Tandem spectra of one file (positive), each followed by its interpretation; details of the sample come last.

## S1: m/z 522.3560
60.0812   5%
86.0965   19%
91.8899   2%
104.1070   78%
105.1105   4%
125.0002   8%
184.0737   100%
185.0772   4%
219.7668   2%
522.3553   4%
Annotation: Level 3: LPC 18:1 | C26H52NO7P | [M+H]+. RT = 5.4 min.
Peak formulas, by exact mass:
  60.0812 = C3H10N+
  86.0965 = C5H12N+
  104.1070 = C5H14NO+
  125.0002 = C2H6O4P+
  184.0737 = C5H15NO4P+
  522.3553 = C26H53NO7P+ (precursor)

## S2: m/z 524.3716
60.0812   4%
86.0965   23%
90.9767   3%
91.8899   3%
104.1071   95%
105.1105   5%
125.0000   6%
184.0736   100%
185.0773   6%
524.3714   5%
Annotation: Lipid: LPC 18:0 (C26H54NO7P, [M+H]+). RT = 5.8 min.
Peak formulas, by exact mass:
  60.0812 = C3H10N+
  86.0965 = C5H12N+
  104.1071 = C5H14NO+
  125.0000 = C2H6O4P+
  184.0736 = C5H15NO4P+
  524.3714 = C26H55NO7P+ (precursor)

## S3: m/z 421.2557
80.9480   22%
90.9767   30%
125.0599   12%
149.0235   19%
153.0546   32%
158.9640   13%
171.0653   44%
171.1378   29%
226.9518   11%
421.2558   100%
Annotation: Ion formula C22H38NaO6+; adduct and structure open. This ion alone may not settle the call. (p = 0.91). RT = 6.7 min.
Peak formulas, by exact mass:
  125.0599 = C7H9O2+
  149.0235 = C8H5O3+
  153.0546 = C8H9O3+
  171.0653 = C8H11O4+
  171.1378 = C10H19O2+
  421.2558 = C22H38NaO6+ (precursor)

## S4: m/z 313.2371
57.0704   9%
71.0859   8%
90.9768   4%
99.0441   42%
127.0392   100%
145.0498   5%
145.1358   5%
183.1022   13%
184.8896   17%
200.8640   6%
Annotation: Likely formula C18H32O4 ([M+H]+, ion C18H33O4+). Class: Fatty Acyls. (p = 0.91). RT = 6.8 min.
Peak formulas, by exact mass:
  57.0704 = C4H9+
  71.0859 = C5H11+
  99.0441 = C5H7O2+
  127.0392 = C6H7O3+
  145.0498 = C6H9O4+
  183.1022 = C10H15O3+

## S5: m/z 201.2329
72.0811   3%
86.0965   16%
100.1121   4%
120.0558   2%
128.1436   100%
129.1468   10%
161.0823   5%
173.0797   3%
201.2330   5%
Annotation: Likely formula C12H28N2 ([M+H]+, ion C12H29N2+). (p = 0.91). RT = 8.3 min.
Ranked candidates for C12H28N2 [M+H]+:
  N,N,N',N'-tetraethylbutane-1,4-diamine, CCN(CC)CCCCN(CC)CC: 0.41
  not listed: 0.59
Peak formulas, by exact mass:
  86.0965 = C5H12N+
  128.1436 = C8H18N+ loss of C4H11N
  201.2330 = C12H29N2+ (precursor)

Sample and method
Source: Akkermansia muciniphila
MS platform: Q Exactive
Study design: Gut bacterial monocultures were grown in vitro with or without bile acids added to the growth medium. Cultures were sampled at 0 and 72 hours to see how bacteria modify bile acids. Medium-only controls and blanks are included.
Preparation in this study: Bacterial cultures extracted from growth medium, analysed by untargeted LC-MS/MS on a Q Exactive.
Run details: strain: G000020225 | Akkermansia muciniphila ATCC BAA-835; material: bacterial culture; time: 72 h; treatment: bile acids added
Study: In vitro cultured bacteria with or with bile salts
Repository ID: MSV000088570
